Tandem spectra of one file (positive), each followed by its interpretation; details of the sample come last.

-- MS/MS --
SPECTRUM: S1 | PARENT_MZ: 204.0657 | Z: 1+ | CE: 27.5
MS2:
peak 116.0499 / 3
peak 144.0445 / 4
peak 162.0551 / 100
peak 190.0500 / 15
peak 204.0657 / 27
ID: The ion is C11H10NO3+. Likely class: Quinolines and derivatives.
Assigned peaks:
162.0551 = C9H8NO2+
190.0500 = C10H8NO3+
204.0657 = C11H10NO3+ precursor

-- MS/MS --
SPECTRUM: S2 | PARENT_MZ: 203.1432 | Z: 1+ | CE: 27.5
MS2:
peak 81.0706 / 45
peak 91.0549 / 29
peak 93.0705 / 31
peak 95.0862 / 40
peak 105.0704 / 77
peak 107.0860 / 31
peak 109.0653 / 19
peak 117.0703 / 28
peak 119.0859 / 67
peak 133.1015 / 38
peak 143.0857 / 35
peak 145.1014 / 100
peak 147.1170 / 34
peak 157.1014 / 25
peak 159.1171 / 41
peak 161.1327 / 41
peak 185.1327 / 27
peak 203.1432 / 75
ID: The ion is C14H19O+.
Assigned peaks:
81.0706 = C6H9+
91.0549 = C7H7+
93.0705 = C7H9+
95.0862 = C7H11+
105.0704 = C8H9+
107.0860 = C8H11+
109.0653 = C7H9O+
117.0703 = C9H9+
119.0859 = C9H11+
133.1015 = C10H13+
143.0857 = C11H11+
145.1014 = C11H13+
147.1170 = C11H15+
157.1014 = C12H13+
159.1171 = C12H15+
161.1327 = C12H17+
185.1327 = C14H17+
203.1432 = C14H19O+ precursor

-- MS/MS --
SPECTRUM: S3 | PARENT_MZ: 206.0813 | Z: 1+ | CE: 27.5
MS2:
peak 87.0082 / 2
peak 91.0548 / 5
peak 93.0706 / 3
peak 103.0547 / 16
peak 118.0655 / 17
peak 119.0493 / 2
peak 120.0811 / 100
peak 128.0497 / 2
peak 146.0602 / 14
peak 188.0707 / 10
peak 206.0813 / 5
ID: The ion is C11H12NO3+.
Chance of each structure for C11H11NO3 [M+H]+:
0.12 3-(2,3-dihydroindol-1-yl)-3-oxopropanoic acid, O=C(O)CC(=O)N1CCc2ccccc21
0.03 O=C(O)CC(=O)NC=Cc1ccccc1 (in silico)
0.85 other
Assigned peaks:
91.0548 = C7H7+
103.0547 = C8H7+
118.0655 = C8H8N+
120.0811 = C8H10N+
146.0602 = C9H8NO+
188.0707 = C11H10NO2+
206.0813 = C11H12NO3+ precursor

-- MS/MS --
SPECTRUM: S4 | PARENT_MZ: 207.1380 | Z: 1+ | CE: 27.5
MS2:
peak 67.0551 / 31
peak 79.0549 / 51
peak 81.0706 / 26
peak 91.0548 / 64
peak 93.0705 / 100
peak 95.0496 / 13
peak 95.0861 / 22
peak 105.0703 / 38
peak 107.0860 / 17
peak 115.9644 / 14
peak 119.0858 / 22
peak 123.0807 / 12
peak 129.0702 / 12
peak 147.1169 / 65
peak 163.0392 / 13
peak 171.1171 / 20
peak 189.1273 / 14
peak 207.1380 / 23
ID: The ion is C13H19O2+.
Assigned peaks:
67.0551 = C5H7+
79.0549 = C6H7+
81.0706 = C6H9+
91.0548 = C7H7+
93.0705 = C7H9+
95.0496 = C6H7O+
95.0861 = C7H11+
105.0703 = C8H9+
107.0860 = C8H11+
119.0858 = C9H11+
123.0807 = C8H11O+
129.0702 = C10H9+
147.1169 = C11H15+
171.1171 = C13H15+
189.1273 = C13H17O+
207.1380 = C13H19O2+ precursor

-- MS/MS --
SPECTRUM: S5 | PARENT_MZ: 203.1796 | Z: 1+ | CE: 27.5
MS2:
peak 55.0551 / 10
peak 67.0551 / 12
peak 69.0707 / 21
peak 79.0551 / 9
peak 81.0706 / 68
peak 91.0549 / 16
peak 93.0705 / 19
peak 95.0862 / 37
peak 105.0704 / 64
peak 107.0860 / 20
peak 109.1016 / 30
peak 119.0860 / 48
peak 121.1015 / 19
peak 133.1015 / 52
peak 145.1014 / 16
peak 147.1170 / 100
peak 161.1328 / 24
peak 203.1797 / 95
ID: The ion is C15H23+.
Assigned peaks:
55.0551 = C4H7+
67.0551 = C5H7+
69.0707 = C5H9+
79.0551 = C6H7+
81.0706 = C6H9+
91.0549 = C7H7+
93.0705 = C7H9+
95.0862 = C7H11+
105.0704 = C8H9+
107.0860 = C8H11+
109.1016 = C8H13+
119.0860 = C9H11+
121.1015 = C9H13+
133.1015 = C10H13+
145.1014 = C11H13+
147.1170 = C11H15+
161.1328 = C12H17+
203.1797 = C15H23+ precursor

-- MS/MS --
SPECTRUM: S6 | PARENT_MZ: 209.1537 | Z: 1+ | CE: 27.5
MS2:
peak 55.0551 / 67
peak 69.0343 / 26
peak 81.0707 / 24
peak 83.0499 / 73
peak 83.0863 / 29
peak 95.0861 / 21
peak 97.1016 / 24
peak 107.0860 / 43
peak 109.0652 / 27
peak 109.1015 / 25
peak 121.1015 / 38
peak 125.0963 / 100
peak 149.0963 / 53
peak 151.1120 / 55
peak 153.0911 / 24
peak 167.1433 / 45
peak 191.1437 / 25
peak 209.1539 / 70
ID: The ion is C13H21O2+.
Chance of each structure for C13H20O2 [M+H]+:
0.19 CC(=O)C=CC12OC1(C)CCCC2(C)C
0.03 Theaspirone, CC1=CC(=O)CC(C)(C)C12CCC(C)O2
0.78 other
Assigned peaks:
55.0551 = C4H7+
69.0343 = C4H5O+
81.0707 = C6H9+
83.0499 = C5H7O+
83.0863 = C6H11+
95.0861 = C7H11+
97.1016 = C7H13+
107.0860 = C8H11+
109.0652 = C7H9O+
109.1015 = C8H13+
121.1015 = C9H13+
125.0963 = C8H13O+
149.0963 = C10H13O+
151.1120 = C10H15O+
153.0911 = C9H13O2+
167.1433 = C11H19O+
191.1437 = C13H19O+
209.1539 = C13H21O2+ precursor

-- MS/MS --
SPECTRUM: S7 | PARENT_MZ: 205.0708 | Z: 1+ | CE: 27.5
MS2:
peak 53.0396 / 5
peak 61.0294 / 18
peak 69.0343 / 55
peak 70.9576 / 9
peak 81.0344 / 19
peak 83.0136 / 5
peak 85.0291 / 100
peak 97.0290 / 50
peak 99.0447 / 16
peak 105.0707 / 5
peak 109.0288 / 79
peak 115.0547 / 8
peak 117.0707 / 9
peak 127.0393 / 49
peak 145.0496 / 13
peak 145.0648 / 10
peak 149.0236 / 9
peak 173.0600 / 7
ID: The ion is C8H13O6+.
Assigned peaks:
53.0396 = C4H5+
61.0294 = C2H5O2+
69.0343 = C4H5O+
81.0344 = C5H5O+
83.0136 = C4H3O2+
85.0291 = C4H5O2+
97.0290 = C5H5O2+
99.0447 = C5H7O2+
109.0288 = C6H5O2+
127.0393 = C6H7O3+
145.0496 = C6H9O4+

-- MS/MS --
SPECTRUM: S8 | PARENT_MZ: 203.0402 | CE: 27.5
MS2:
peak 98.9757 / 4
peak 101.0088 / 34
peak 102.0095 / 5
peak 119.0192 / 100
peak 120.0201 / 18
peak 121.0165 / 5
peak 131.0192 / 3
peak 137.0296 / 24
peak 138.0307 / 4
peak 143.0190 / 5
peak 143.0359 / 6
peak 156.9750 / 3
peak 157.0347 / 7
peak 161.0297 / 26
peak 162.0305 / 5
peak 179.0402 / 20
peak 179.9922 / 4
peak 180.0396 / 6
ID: Unassigned.

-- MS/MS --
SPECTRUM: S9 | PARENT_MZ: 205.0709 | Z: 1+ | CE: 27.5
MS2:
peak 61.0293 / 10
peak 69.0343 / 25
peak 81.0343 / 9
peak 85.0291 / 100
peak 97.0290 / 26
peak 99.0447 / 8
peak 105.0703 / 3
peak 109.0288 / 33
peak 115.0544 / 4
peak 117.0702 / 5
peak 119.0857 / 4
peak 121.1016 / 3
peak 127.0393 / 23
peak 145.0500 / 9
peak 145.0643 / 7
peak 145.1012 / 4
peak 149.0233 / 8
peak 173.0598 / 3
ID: The ion is C8H13O6+.
Assigned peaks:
61.0293 = C2H5O2+
69.0343 = C4H5O+
81.0343 = C5H5O+
85.0291 = C4H5O2+
97.0290 = C5H5O2+
99.0447 = C5H7O2+
109.0288 = C6H5O2+
127.0393 = C6H7O3+
145.0500 = C6H9O4+

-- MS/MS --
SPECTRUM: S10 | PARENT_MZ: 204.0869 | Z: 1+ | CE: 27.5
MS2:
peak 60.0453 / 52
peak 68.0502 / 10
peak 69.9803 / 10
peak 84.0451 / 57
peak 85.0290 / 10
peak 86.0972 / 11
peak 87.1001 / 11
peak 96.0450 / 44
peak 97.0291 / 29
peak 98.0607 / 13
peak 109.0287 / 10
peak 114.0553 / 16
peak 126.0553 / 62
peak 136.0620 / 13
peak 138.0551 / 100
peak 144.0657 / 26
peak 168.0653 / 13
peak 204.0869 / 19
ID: The ion is C8H14NO5+.
Assigned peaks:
60.0453 = C2H6NO+
68.0502 = C4H6N+
84.0451 = C4H6NO+
85.0290 = C4H5O2+
86.0972 = C5H12N+
96.0450 = C5H6NO+
97.0291 = C5H5O2+
98.0607 = C5H8NO+
109.0287 = C6H5O2+
114.0553 = C5H8NO2+
126.0553 = C6H8NO2+
138.0551 = C7H8NO2+
144.0657 = C6H10NO3+
168.0653 = C8H10NO3+
204.0869 = C8H14NO5+ precursor

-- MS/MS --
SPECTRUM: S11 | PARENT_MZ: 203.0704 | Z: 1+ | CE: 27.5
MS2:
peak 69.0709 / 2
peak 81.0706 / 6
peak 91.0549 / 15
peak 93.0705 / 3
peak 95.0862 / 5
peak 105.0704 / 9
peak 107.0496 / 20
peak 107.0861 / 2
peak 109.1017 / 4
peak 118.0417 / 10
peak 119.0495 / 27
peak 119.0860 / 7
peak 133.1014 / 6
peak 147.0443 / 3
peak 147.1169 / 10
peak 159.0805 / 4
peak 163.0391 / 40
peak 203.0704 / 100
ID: The ion is C12H11O3+. Likely class: Coumarins and derivatives.
Chance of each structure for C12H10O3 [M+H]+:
0.07 C=C(C)Oc1ccc2ccc(=O)oc2c1 (in silico)
0.07 CC=COc1ccc2ccc(=O)oc2c1 (in silico)
0.86 other
Assigned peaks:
91.0549 = C7H7+
105.0704 = C8H9+
107.0496 = C7H7O+
118.0417 = C8H6O+•
119.0495 = C8H7O+
119.0860 = C9H11+
147.0443 = C9H7O2+
159.0805 = C11H11O+
163.0391 = C9H7O3+
203.0704 = C12H11O3+ precursor

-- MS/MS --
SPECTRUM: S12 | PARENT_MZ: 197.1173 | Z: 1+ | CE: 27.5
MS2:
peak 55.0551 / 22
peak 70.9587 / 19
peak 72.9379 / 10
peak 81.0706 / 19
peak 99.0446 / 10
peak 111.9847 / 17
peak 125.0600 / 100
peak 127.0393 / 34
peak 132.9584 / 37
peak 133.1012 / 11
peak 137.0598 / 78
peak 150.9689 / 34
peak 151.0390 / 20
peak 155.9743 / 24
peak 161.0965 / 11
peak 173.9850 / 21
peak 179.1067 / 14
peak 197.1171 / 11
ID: The ion is C11H17O3+.
Assigned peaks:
55.0551 = C4H7+
81.0706 = C6H9+
99.0446 = C5H7O2+
125.0600 = C7H9O2+
127.0393 = C6H7O3+
133.1012 = C10H13+
137.0598 = C8H9O2+
161.0965 = C11H13O+
179.1067 = C11H15O2+
197.1171 = C11H17O3+ precursor

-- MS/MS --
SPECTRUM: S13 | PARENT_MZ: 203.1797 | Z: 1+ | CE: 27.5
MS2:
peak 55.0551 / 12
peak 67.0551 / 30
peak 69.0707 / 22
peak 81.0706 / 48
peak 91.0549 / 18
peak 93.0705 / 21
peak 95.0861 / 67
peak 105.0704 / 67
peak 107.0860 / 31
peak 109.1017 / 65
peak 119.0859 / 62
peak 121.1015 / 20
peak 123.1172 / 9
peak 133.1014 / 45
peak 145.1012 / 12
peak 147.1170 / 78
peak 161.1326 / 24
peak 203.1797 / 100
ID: The ion is C15H23+.
Assigned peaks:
55.0551 = C4H7+
67.0551 = C5H7+
69.0707 = C5H9+
81.0706 = C6H9+
91.0549 = C7H7+
93.0705 = C7H9+
95.0861 = C7H11+
105.0704 = C8H9+
107.0860 = C8H11+
109.1017 = C8H13+
119.0859 = C9H11+
121.1015 = C9H13+
123.1172 = C9H15+
133.1014 = C10H13+
145.1012 = C11H13+
147.1170 = C11H15+
161.1326 = C12H17+
203.1797 = C15H23+ precursor

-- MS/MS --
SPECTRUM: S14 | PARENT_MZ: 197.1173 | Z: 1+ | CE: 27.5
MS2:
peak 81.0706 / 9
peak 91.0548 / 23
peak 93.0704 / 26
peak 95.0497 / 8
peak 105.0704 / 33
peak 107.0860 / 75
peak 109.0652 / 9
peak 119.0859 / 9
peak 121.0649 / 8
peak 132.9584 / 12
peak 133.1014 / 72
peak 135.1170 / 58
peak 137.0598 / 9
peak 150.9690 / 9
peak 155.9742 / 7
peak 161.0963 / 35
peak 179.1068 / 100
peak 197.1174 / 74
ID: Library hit: Loliolide; C11H16O3; [M+H]+; O=C1C=C2C(C)(C)CC(O)CC2(C)O1.
Assigned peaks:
81.0706 = C6H9+
91.0548 = C7H7+
93.0704 = C7H9+
95.0497 = C6H7O+
105.0704 = C8H9+
107.0860 = C8H11+
109.0652 = C7H9O+
119.0859 = C9H11+
121.0649 = C8H9O+
133.1014 = C10H13+
135.1170 = C10H15+
137.0598 = C8H9O2+
161.0963 = C11H13O+
179.1068 = C11H15O2+
197.1174 = C11H17O3+ precursor

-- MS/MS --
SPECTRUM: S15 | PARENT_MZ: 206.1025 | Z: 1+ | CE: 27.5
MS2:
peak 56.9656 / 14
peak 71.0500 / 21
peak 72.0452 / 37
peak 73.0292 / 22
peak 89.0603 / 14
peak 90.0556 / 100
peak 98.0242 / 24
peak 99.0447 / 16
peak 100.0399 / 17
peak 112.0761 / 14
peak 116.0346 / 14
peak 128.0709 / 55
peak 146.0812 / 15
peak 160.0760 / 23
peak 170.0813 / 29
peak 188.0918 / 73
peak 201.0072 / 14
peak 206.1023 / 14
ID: C8H16NO5+; most likely C8H15NO5 as [M+H]+. No structure assigned. Likely class: Carboxylic acids and derivatives.
Chance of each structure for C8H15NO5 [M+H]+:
0.12 3-[(2,3-dihydroxy-3-methylbutanoyl)amino]propanoic acid, CC(C)(O)C(O)C(=O)NCCC(=O)O
0.05 3-[(2,4-dihydroxy-3-methylbutanoyl)amino]propanoic acid, CC(CO)C(O)C(=O)NCCC(=O)O
0.83 other
Assigned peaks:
71.0500 = C4H7O+
72.0452 = C3H6NO+
73.0292 = C3H5O2+
89.0603 = C4H9O2+
90.0556 = C3H8NO2+
98.0242 = C4H4NO2+
99.0447 = C5H7O2+
100.0399 = C4H6NO2+
112.0761 = C6H10NO+
116.0346 = C4H6NO3+
128.0709 = C6H10NO2+
146.0812 = C6H12NO3+
170.0813 = C8H12NO3+
188.0918 = C8H14NO4+
206.1023 = C8H16NO5+ precursor

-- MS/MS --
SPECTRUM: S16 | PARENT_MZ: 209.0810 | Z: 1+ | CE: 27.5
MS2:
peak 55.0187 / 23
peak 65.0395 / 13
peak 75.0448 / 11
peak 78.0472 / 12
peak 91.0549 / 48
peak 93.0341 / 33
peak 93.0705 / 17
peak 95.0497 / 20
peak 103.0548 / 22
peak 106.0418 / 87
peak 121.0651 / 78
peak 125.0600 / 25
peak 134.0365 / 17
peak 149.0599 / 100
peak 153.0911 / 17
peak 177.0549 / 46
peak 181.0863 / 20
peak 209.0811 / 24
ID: The ion is C11H13O4+.
Assigned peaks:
55.0187 = C3H3O+
65.0395 = C5H5+
75.0448 = C3H7O2+
78.0472 = C6H6+•
91.0549 = C7H7+
93.0341 = C6H5O+
93.0705 = C7H9+
95.0497 = C6H7O+
103.0548 = C8H7+
106.0418 = C7H6O+•
121.0651 = C8H9O+
125.0600 = C7H9O2+
134.0365 = C8H6O2+•
149.0599 = C9H9O2+
153.0911 = C9H13O2+
177.0549 = C10H9O3+
181.0863 = C10H13O3+
209.0811 = C11H13O4+ precursor

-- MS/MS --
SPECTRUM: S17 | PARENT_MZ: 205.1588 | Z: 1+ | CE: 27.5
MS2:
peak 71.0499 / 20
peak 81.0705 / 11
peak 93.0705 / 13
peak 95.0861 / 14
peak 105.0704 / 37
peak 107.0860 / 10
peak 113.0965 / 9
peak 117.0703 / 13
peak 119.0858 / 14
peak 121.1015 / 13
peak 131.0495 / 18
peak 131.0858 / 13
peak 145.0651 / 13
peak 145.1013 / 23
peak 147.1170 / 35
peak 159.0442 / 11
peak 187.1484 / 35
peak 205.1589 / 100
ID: The ion is C14H21O+.
Assigned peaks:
71.0499 = C4H7O+
81.0705 = C6H9+
93.0705 = C7H9+
95.0861 = C7H11+
105.0704 = C8H9+
107.0860 = C8H11+
113.0965 = C7H13O+
117.0703 = C9H9+
119.0858 = C9H11+
121.1015 = C9H13+
131.0858 = C10H11+
145.1013 = C11H13+
147.1170 = C11H15+
187.1484 = C14H19+
205.1589 = C14H21O+ precursor

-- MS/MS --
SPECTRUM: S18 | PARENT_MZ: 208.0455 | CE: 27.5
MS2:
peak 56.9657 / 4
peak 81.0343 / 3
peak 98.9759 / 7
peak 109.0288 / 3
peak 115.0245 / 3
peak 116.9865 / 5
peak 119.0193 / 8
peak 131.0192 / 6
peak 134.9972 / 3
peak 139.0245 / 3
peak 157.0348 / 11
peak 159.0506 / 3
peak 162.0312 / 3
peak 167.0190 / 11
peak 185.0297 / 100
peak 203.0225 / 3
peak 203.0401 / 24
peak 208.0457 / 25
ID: No confident match or formula.

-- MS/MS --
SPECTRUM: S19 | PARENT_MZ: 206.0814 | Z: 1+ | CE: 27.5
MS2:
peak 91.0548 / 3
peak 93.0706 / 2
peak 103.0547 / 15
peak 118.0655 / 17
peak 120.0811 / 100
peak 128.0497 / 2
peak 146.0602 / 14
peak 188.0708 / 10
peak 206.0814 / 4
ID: The ion is C11H12NO3+.
Chance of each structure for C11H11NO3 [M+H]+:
0.12 3-(2,3-dihydroindol-1-yl)-3-oxopropanoic acid, O=C(O)CC(=O)N1CCc2ccccc21
0.03 O=C(O)CC(=O)NC=Cc1ccccc1 (in silico)
0.85 other
Assigned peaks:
103.0547 = C8H7+
118.0655 = C8H8N+
120.0811 = C8H10N+
146.0602 = C9H8NO+
188.0708 = C11H10NO2+
206.0814 = C11H12NO3+ precursor

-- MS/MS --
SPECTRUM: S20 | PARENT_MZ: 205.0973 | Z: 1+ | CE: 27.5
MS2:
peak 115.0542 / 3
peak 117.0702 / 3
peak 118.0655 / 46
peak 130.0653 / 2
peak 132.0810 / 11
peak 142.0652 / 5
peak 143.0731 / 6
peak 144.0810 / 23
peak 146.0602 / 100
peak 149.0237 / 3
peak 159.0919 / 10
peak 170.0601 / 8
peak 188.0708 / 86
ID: Neutral formula C11H12N2O2 ([M+H]+); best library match Tryptophan, SMILES NC(Cc1c[nH]c2ccccc12)C(=O)O.
Assigned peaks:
115.0542 = C9H7+
117.0702 = C9H9+
118.0655 = C8H8N+
130.0653 = C9H8N+ indolylmethyl (quinolinium)
132.0810 = C9H10N+
142.0652 = C10H8N+
144.0810 = C10H10N+
146.0602 = C9H8NO+
159.0919 = C10H11N2+ tryptophan immonium
170.0601 = C11H8NO+
188.0708 = C11H10NO2+

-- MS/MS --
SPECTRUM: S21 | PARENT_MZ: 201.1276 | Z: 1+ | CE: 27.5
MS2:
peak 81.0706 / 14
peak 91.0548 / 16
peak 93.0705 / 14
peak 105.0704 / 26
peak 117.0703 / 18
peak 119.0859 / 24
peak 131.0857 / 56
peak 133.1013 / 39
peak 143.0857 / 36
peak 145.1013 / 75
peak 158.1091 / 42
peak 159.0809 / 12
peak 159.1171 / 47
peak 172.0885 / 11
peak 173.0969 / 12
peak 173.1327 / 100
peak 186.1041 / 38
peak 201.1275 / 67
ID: The ion is C14H17O+.
Chance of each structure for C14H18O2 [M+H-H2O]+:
0.11 CC1(C)C=C2CCc3cocc3C(O)C2C1
0.08 CC1=C2CC(C)(C)C=C2C(=O)C(O)C12CC2
0.05 C=C1CCCC2(C)C1Cc1ccoc1C2O
0.05 C=C1CCCC2(C)C1Cc1occc1C2O
0.71 other
Assigned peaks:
81.0706 = C6H9+
91.0548 = C7H7+
93.0705 = C7H9+
105.0704 = C8H9+
117.0703 = C9H9+
119.0859 = C9H11+
131.0857 = C10H11+
133.1013 = C10H13+
143.0857 = C11H11+
145.1013 = C11H13+
158.1091 = C12H14+•
159.0809 = C11H11O+
159.1171 = C12H15+
172.0885 = C12H12O+•
173.0969 = C12H13O+
173.1327 = C13H17+
186.1041 = C13H14O+•
201.1275 = C14H17O+ precursor

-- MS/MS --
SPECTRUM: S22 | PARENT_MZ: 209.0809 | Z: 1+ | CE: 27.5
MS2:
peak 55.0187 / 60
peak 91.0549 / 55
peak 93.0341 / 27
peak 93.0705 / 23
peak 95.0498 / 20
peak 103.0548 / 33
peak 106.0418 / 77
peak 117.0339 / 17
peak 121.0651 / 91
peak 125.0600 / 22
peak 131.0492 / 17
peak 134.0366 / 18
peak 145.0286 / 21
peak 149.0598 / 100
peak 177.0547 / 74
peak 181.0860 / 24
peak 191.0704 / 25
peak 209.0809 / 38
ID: The ion is C11H13O4+.
Assigned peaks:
55.0187 = C3H3O+
91.0549 = C7H7+
93.0341 = C6H5O+
93.0705 = C7H9+
95.0498 = C6H7O+
103.0548 = C8H7+
106.0418 = C7H6O+•
117.0339 = C8H5O+
121.0651 = C8H9O+
125.0600 = C7H9O2+
131.0492 = C9H7O+
134.0366 = C8H6O2+•
145.0286 = C9H5O2+
149.0598 = C9H9O2+
177.0547 = C10H9O3+
181.0860 = C10H13O3+
191.0704 = C11H11O3+
209.0809 = C11H13O4+ precursor

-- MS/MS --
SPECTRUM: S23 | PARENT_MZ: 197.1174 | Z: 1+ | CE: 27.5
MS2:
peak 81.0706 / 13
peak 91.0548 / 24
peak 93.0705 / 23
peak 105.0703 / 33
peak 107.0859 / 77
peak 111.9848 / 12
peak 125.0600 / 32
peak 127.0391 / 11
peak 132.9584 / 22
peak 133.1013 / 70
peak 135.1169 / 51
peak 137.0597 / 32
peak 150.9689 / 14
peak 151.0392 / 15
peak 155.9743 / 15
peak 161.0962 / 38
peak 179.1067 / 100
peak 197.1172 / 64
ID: Formula C11H16O3, ion [M+H]+. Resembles Loliolide (CC1(C)CC(O)CC2(C)OC(=O)C=C12) but not peak for peak; possibly an isomer. (Organoheterocyclic compounds > Benzofurans).
Assigned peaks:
81.0706 = C6H9+
91.0548 = C7H7+
93.0705 = C7H9+
105.0703 = C8H9+
107.0859 = C8H11+
133.1013 = C10H13+
135.1169 = C10H15+
137.0597 = C8H9O2+
161.0962 = C11H13O+
179.1067 = C11H15O2+
197.1172 = C11H17O3+ precursor

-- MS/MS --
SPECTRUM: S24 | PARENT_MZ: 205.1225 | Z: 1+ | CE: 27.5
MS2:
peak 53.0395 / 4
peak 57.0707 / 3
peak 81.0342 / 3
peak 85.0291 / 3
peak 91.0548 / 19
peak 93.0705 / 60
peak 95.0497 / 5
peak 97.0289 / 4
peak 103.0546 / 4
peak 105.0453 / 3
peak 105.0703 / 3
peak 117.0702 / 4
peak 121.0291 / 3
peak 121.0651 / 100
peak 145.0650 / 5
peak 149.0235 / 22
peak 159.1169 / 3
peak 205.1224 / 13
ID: The ion is C13H17O2+.
Assigned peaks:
91.0548 = C7H7+
93.0705 = C7H9+
95.0497 = C6H7O+
97.0289 = C5H5O2+
121.0651 = C8H9O+
145.0650 = C10H9O+
205.1224 = C13H17O2+ precursor

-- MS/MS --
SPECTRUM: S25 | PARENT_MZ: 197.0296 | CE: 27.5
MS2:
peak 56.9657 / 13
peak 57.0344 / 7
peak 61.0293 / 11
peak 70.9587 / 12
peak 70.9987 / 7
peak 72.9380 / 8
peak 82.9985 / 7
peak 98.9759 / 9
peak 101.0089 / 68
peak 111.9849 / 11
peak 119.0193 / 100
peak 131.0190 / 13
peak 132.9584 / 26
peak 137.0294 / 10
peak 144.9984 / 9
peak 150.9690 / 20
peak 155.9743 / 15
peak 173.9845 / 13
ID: No annotation.

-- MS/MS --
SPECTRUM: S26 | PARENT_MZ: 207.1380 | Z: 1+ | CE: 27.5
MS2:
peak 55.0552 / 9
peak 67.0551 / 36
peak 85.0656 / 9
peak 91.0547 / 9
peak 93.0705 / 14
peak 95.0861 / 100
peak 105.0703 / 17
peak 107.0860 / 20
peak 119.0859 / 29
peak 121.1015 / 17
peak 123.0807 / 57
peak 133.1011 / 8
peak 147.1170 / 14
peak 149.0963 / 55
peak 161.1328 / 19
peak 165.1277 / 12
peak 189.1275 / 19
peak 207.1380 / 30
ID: The ion is C13H19O2+.
Chance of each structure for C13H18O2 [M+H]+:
0.08 4-Oxo-b-ionone, CC(=O)C=CC1=C(C)C(=O)CCC1(C)C
0.05 3,5,5-trimethyl-4-[(E)-3-oxobut-1-enyl]cyclohex-2-en-1-one, CC(=O)C=CC1C(C)=CC(=O)CC1(C)C
0.87 other
Assigned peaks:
55.0552 = C4H7+
67.0551 = C5H7+
85.0656 = C5H9O+
91.0547 = C7H7+
93.0705 = C7H9+
95.0861 = C7H11+
105.0703 = C8H9+
107.0860 = C8H11+
119.0859 = C9H11+
121.1015 = C9H13+
123.0807 = C8H11O+
133.1011 = C10H13+
147.1170 = C11H15+
149.0963 = C10H13O+
161.1328 = C12H17+
165.1277 = C11H17O+
189.1275 = C13H17O+
207.1380 = C13H19O2+ precursor

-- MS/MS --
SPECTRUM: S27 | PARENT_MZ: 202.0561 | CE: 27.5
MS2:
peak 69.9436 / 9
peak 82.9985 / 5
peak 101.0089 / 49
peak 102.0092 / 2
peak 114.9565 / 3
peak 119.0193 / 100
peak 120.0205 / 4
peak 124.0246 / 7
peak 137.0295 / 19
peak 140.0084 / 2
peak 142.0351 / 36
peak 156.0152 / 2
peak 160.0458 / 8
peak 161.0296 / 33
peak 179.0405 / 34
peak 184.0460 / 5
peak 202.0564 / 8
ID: Not annotated.

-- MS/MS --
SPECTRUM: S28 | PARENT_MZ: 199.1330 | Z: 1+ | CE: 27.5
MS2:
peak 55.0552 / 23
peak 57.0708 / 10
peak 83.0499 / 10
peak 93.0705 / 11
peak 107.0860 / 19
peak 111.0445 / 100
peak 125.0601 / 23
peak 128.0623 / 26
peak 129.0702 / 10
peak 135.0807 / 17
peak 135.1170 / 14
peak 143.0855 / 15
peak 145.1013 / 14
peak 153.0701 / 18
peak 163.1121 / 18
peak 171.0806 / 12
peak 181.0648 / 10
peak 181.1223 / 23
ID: The ion is C11H19O3+.
Assigned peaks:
55.0552 = C4H7+
57.0708 = C4H9+
83.0499 = C5H7O+
93.0705 = C7H9+
107.0860 = C8H11+
111.0445 = C6H7O2+
125.0601 = C7H9O2+
129.0702 = C10H9+
135.0807 = C9H11O+
135.1170 = C10H15+
145.1013 = C11H13+
163.1121 = C11H15O+
181.1223 = C11H17O2+

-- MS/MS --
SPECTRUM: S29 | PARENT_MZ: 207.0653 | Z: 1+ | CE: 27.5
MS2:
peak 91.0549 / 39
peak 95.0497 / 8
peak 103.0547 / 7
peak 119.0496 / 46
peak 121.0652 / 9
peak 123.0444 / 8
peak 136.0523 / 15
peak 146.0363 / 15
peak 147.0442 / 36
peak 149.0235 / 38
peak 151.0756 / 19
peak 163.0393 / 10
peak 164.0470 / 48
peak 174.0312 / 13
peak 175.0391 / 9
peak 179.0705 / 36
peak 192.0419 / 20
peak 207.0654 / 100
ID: The ion is C11H11O4+.
Assigned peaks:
91.0549 = C7H7+
95.0497 = C6H7O+
103.0547 = C8H7+
119.0496 = C8H7O+
121.0652 = C8H9O+
123.0444 = C7H7O2+
136.0523 = C8H8O2+•
146.0363 = C9H6O2+•
147.0442 = C9H7O2+
149.0235 = C8H5O3+
151.0756 = C9H11O2+
163.0393 = C9H7O3+
164.0470 = C9H8O3+•
174.0312 = C10H6O3+•
175.0391 = C10H7O3+
179.0705 = C10H11O3+
192.0419 = C10H8O4+•
207.0654 = C11H11O4+ precursor

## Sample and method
Organism listed for the study: Arundina graminifolia
Acquired on: Q Exactive
Title: Reference metabolome of Arundina graminifolia, several tissues, redundant spectra removed
